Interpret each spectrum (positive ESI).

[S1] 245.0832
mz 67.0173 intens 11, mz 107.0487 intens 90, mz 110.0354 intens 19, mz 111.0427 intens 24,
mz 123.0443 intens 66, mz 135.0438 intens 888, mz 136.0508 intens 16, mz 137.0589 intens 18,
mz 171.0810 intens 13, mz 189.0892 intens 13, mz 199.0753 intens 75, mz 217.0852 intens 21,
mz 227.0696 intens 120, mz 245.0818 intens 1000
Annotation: Formula C14H12O4, ion [M+H]+. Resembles piceatannol (Oc1cc(O)cc(C=Cc2ccc(O)c(O)c2)c1) but not peak for peak; possibly an isomer. Class: Phenylpropanoids and polyketides / Stilbenes. RT 86 s.
Peak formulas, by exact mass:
245.0818 = C14H13O4+ precursor
227.0696 = C14H11O3+
217.0852 = C13H13O3+
199.0753 = C13H11O2+
137.0589 = C8H9O2+
135.0438 = C8H7O2+
123.0443 = C7H7O2+
107.0487 = C7H7O+

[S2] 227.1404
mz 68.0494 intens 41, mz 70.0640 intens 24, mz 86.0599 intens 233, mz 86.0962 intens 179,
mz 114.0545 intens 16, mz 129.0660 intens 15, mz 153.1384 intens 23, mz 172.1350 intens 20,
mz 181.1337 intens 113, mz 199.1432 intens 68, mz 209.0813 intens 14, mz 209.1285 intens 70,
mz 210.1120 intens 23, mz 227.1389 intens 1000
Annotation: C11H19N2O3+; most likely C11H18N2O3 as [M+H]+. No structure assigned. Likely class: Carboxylic acids and derivatives. RT 147 s.
Peak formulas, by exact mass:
227.1389 = C11H19N2O3+ precursor
210.1120 = C11H16NO3+
209.1285 = C11H17N2O2+
199.1432 = C10H19N2O2+
181.1337 = C10H17N2O+
153.1384 = C9H17N2+
129.0660 = C5H9N2O2+
114.0545 = C5H8NO2+
86.0962 = C5H12N+
86.0599 = C4H8NO+
70.0640 = C4H8N+
68.0494 = C4H6N+
Possible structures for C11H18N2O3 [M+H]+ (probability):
CC(C)CC1NC(=O)C2C(O)CCN2C1=O 27%
cyclo(L-Leu-L-4-Hyp), CC(C)CC1NC(=O)C2CC(O)CN2C1=O 12%
cyclo(2-Hydroxy-Pro-Leu), CC(C)CC1NC(=O)C2(O)CCCN2C1=O 9%
CCC(C)C1NC(=O)C2C(O)CCN2C1=O 6%
CC(C)CC1N=C(O)C2CCC(O)N2C1=O 6%
something else 40%

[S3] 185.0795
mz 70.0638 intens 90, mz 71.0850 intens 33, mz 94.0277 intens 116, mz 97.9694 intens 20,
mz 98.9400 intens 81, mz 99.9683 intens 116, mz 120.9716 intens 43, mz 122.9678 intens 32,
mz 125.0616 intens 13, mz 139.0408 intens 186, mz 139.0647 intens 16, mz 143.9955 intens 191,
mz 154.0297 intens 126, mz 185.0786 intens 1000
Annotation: Unknown. RT 103 s.

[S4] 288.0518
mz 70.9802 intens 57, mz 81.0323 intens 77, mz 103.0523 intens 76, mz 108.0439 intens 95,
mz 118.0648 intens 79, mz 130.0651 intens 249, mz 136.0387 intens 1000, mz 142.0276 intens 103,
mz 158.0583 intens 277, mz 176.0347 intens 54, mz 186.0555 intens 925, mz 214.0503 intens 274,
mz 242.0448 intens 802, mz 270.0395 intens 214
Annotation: C14H10NO6+; most likely C14H9NO6 as [M+H]+. No structure assigned. RT 109 s.
Peak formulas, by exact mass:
270.0395 = C14H8NO5+
242.0448 = C13H8NO4+
214.0503 = C12H8NO3+
136.0387 = C7H6NO2+
108.0439 = C6H6NO+
81.0323 = C5H5O+
Possible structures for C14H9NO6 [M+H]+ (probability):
Cc1cc2oc3cc(O)c(O)c(C(=O)O)c3c(=O)c2cn1 46%
something else 54%

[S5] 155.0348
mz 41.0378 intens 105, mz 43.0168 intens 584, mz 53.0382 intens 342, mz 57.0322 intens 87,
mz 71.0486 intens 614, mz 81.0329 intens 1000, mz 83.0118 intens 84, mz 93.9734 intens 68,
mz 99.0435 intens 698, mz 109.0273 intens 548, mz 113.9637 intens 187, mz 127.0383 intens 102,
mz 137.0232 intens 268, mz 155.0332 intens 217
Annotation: [M+H]+ of C7H6O4. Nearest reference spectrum patulin, C1C=C2OC(=O)C=C2C(O)O1; the fit is partial, so an isomer is as likely. Belongs to Pyrans. RT 127 s.
Peak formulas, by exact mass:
155.0332 = C7H7O4+ precursor
137.0232 = C7H5O3+
127.0383 = C6H7O3+
109.0273 = C6H5O2+
99.0435 = C5H7O2+
83.0118 = C4H3O2+
81.0329 = C5H5O+
71.0486 = C4H7O+
53.0382 = C4H5+

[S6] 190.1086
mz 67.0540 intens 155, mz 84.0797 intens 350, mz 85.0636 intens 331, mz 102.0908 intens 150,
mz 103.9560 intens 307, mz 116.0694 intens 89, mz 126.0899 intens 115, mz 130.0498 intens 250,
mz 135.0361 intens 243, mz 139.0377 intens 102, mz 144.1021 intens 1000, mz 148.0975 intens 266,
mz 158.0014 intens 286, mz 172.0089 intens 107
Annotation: Composition C8H16NO4+; not identified further. Likely class: Carboxylic acids and derivatives. RT 85 s.
Peak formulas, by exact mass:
144.1021 = C7H14NO2+
130.0498 = C5H8NO3+
116.0694 = C5H10NO2+
102.0908 = C5H12NO+
85.0636 = C5H9O+
84.0797 = C5H10N+
67.0540 = C5H7+

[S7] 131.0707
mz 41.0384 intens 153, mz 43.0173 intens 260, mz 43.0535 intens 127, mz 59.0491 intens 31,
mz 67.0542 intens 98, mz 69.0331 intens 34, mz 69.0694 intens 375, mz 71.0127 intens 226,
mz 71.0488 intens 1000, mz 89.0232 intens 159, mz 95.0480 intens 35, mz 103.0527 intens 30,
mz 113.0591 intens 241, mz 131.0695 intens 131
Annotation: Formula C6H10O3, ion [M+H]+. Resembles Mevalolactone (CC1(O)CCOC(=O)C1) but not peak for peak; possibly an isomer. Class: Lactones. RT 93 s.
Peak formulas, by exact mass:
131.0695 = C6H11O3+ precursor
113.0591 = C6H9O2+
95.0480 = C6H7O+
71.0488 = C4H7O+
69.0694 = C5H9+
67.0542 = C5H7+
59.0491 = C3H7O+
43.0535 = C3H7+
43.0173 = C2H3O+
41.0384 = C3H5+

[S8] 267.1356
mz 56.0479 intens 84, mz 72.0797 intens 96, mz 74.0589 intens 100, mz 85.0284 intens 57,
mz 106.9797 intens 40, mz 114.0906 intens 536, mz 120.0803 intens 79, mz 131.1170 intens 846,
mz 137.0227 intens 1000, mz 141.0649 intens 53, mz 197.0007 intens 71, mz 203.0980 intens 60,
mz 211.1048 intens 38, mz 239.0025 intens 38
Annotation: C13H19N2O4+; most likely C13H18N2O4 as [M+H]+. No structure assigned. Likely class: Benzene and substituted derivatives. RT 124 s.
Peak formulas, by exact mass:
141.0649 = C6H9N2O2+
137.0227 = C7H5O3+
131.1170 = C6H15N2O+
120.0803 = C8H10N+
114.0906 = C6H12NO+
85.0284 = C4H5O2+
74.0589 = C3H8NO+
72.0797 = C4H10N+
Possible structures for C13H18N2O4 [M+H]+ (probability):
CC(=O)NCCCCNC(=O)c1cccc(O)c1O (in silico) 21%
something else 79%

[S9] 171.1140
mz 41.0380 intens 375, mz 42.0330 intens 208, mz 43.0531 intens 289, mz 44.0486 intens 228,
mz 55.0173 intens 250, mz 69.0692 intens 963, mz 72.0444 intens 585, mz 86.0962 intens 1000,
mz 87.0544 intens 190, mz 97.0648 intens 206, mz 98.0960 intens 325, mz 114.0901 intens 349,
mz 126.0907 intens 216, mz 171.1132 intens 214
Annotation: C8H15N2O2+; most likely C8H14N2O2 as [M+H]+. No structure assigned. Likely class: Carboxylic acids and derivatives. RT 127 s.
Peak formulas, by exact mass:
171.1132 = C8H15N2O2+ precursor
126.0907 = C7H12NO+
114.0901 = C6H12NO+
98.0960 = C6H12N+
97.0648 = C6H9O+
87.0544 = C3H7N2O+
86.0962 = C5H12N+
72.0444 = C3H6NO+
69.0692 = C5H9+
55.0173 = C3H3O+
44.0486 = C2H6N+
43.0531 = C3H7+
42.0330 = C2H4N+
41.0380 = C3H5+
Possible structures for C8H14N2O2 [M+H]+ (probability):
3-(2-methylpropyl)piperazine-2,5-dione, CC(C)CC1NC(=O)CNC1=O 23%
something else 77%

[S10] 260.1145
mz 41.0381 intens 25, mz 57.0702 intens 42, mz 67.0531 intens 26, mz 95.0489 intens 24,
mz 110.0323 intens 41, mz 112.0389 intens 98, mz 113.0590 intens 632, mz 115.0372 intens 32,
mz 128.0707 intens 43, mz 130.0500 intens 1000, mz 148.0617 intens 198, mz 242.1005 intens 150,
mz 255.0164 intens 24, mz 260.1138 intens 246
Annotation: C11H18NO6+; most likely C11H17NO6 as [M+H]+. No structure assigned. RT 113 s.
Peak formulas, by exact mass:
260.1138 = C11H18NO6+ precursor
242.1005 = C11H16NO5+
130.0500 = C5H8NO3+
128.0707 = C6H10NO2+
113.0590 = C6H9O2+
112.0389 = C5H6NO2+
57.0702 = C4H9+

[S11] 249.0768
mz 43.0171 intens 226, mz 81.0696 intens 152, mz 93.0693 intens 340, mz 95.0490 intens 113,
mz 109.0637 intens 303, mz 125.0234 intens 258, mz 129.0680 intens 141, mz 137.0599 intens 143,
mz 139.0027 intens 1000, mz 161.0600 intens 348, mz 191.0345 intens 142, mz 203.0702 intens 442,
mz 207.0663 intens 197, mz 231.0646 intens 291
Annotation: C13H13O5+; most likely C13H12O5 as [M+H]+. No structure assigned. RT 139 s.
Peak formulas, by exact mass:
231.0646 = C13H11O4+
203.0702 = C12H11O3+
161.0600 = C10H9O2+
137.0599 = C8H9O2+
125.0234 = C6H5O3+
109.0637 = C7H9O+
95.0490 = C6H7O+
93.0693 = C7H9+
81.0696 = C6H9+
43.0171 = C2H3O+

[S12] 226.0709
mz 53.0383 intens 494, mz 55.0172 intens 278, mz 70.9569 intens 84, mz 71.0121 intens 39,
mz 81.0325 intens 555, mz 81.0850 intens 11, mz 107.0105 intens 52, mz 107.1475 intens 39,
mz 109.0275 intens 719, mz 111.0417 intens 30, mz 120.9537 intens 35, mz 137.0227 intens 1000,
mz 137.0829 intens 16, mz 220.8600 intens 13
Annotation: Composition C10H12NO5+; not identified further. RT 101 s.
Peak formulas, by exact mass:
137.0227 = C7H5O3+
109.0275 = C6H5O2+
81.0325 = C5H5O+
55.0172 = C3H3O+
53.0383 = C4H5+

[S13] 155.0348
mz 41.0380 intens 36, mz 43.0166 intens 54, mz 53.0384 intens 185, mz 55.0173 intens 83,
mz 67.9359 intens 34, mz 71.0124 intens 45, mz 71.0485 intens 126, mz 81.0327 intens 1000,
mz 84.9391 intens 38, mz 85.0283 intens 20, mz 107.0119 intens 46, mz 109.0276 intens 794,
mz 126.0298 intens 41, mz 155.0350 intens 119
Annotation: C7H7O4+; most likely C7H6O4 as [M+H]+. No structure assigned. RT 155 s.
Peak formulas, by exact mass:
155.0350 = C7H7O4+ precursor
109.0276 = C6H5O2+
81.0327 = C5H5O+
71.0485 = C4H7O+
71.0124 = C3H3O2+
55.0173 = C3H3O+
53.0384 = C4H5+
Possible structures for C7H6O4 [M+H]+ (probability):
2,5-dihydroxybenzoic acid, O=C(O)c1cc(O)ccc1O 12%
2,3-Dihydroxybenzoic acid, O=C(O)c1cccc(O)c1O 12%
2,4-Dihydroxybenzoic acid, O=C(O)c1ccc(O)cc1O 8%
6-methyl-2-oxopyran-3-carboxylic acid, Cc1ccc(C(=O)O)c(=O)o1 7%
2,5,6-trihydroxycyclohepta-2,4,6-trien-1-one, O=c1cc(O)c(O)ccc1O 4%
something else 57%

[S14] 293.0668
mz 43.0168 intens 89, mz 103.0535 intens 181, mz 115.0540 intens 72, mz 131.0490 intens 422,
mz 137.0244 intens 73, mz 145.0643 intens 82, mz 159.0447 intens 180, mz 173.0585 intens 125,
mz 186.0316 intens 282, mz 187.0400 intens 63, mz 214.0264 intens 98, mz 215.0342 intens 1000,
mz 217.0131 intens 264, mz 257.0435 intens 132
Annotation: C14H13O7+; most likely C14H12O7 as [M+H]+. No structure assigned. RT 151 s.
Peak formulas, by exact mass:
257.0435 = C14H9O5+
215.0342 = C12H7O4+
186.0316 = C11H6O3+•
173.0585 = C11H9O2+
145.0643 = C10H9O+
131.0490 = C9H7O+
115.0540 = C9H7+
103.0535 = C8H7+
43.0168 = C2H3O+
Possible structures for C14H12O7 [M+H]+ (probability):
CC(=O)CC(O)c1coc2cc(O)cc(C(=O)O)c2c1=O 23%
3,4,5-triacetylphthalic acid, CC(=O)c1cc(C(=O)O)c(C(=O)O)c(C(C)=O)c1C(C)=O 3%
something else 74%

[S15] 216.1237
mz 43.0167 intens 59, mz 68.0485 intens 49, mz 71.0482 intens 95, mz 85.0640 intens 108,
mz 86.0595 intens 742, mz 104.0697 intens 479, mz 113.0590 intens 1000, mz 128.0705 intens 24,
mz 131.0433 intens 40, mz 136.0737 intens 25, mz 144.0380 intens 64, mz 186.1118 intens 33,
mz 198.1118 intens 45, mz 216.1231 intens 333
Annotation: C10H18NO4+; most likely C10H17NO4 as [M+H]+. No structure assigned. Likely class: Carboxylic acids and derivatives. RT 144 s.
Peak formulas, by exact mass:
216.1231 = C10H18NO4+ precursor
198.1118 = C10H16NO3+
113.0590 = C6H9O2+
104.0697 = C4H10NO2+
86.0595 = C4H8NO+
85.0640 = C5H9O+
71.0482 = C4H7O+
68.0485 = C4H6N+
43.0167 = C2H3O+
Possible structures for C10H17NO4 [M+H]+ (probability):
Fuscoatramide, CC(=CC(=O)NCCCC(=O)O)CCO 22%
CC(=O)CCCC(=O)NCCCC(=O)O (in silico) 5%
something else 73%

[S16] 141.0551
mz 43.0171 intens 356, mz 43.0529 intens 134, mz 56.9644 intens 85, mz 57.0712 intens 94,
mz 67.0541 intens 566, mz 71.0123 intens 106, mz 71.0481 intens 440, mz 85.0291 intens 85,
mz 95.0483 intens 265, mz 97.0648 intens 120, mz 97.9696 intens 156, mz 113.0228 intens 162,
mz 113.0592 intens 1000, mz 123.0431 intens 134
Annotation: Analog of 4-hydroxyphenylacetic acid (O=C(O)Cc1ccc(O)cc1); mass difference -12.0000, -C. Likely C7H8O3, observed as [M+H]+. The formula is firmer than the structure. RT 157 s.
Peak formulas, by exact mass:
113.0592 = C6H9O2+
97.0648 = C6H9O+
95.0483 = C6H7O+
71.0481 = C4H7O+
67.0541 = C5H7+
43.0171 = C2H3O+

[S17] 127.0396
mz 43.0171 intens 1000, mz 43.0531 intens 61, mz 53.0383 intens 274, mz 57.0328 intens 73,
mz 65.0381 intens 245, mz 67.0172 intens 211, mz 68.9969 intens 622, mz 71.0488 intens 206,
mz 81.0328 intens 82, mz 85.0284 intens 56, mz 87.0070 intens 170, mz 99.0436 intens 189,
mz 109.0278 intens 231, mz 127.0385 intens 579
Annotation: Composition C6H7O3+; not identified further. Likely class: Pyrans. RT 130 s.
Peak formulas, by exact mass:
127.0385 = C6H7O3+ precursor
109.0278 = C6H5O2+
99.0436 = C5H7O2+
87.0070 = C3H3O3+
85.0284 = C4H5O2+
81.0328 = C5H5O+
71.0488 = C4H7O+
68.9969 = C3HO2+
67.0172 = C4H3O+
65.0381 = C5H5+
57.0328 = C3H5O+
53.0383 = C4H5+
43.0531 = C3H7+
43.0171 = C2H3O+

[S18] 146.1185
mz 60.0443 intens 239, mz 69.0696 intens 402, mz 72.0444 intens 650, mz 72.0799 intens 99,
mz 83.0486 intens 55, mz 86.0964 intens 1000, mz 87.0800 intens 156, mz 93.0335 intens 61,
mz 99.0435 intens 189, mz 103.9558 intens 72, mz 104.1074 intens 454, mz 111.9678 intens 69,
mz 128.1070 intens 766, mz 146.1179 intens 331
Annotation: Composition C7H16NO2+; not identified further. RT 93 s.
Peak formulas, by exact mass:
146.1179 = C7H16NO2+ precursor
128.1070 = C7H14NO+
104.1074 = C5H14NO+
87.0800 = C5H11O+
86.0964 = C5H12N+
83.0486 = C5H7O+
72.0799 = C4H10N+
72.0444 = C3H6NO+
69.0696 = C5H9+
60.0443 = C2H6NO+

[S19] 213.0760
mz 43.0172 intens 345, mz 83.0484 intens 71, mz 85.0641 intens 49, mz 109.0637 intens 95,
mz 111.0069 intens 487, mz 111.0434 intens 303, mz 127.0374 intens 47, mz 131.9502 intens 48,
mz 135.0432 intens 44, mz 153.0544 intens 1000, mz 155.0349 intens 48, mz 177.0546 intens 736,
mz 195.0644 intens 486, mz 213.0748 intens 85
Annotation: C10H13O5+; most likely C10H12O5 as [M+H]+. No structure assigned. RT 118 s.
Peak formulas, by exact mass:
213.0748 = C10H13O5+ precursor
195.0644 = C10H11O4+
177.0546 = C10H9O3+
153.0544 = C8H9O3+
135.0432 = C8H7O2+
111.0434 = C6H7O2+
111.0069 = C5H3O3+
109.0637 = C7H9O+
85.0641 = C5H9O+
83.0484 = C5H7O+
43.0172 = C2H3O+
Possible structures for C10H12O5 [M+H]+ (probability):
CC(=O)CC(O)Cc1cc(O)cc(=O)o1 (in silico) 11%
something else 89%

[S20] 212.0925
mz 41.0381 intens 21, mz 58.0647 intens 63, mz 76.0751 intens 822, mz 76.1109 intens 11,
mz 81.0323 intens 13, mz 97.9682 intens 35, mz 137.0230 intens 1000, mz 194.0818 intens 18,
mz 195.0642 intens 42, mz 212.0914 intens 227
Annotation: C10H14NO4+; most likely C10H13NO4 as [M+H]+. No structure assigned. Likely class: Benzene and substituted derivatives. RT 97 s.
Peak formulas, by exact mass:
212.0914 = C10H14NO4+ precursor
195.0642 = C10H11O4+
137.0230 = C7H5O3+
76.0751 = C3H10NO+
58.0647 = C3H8N+
Possible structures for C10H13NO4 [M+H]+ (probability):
2,3-dihydroxy-N-(3-hydroxypropyl)benzamide, O=C(NCCCO)c1cccc(O)c1O 25%
2,5-dihydroxy-N-(3-hydroxypropyl)benzamide, O=C(NCCCO)c1cc(O)ccc1O (in silico) 3%
something else 72%

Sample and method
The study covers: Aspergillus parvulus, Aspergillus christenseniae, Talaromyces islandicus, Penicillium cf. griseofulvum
Instrument: 6545 Q-TOF LC/MS
Study: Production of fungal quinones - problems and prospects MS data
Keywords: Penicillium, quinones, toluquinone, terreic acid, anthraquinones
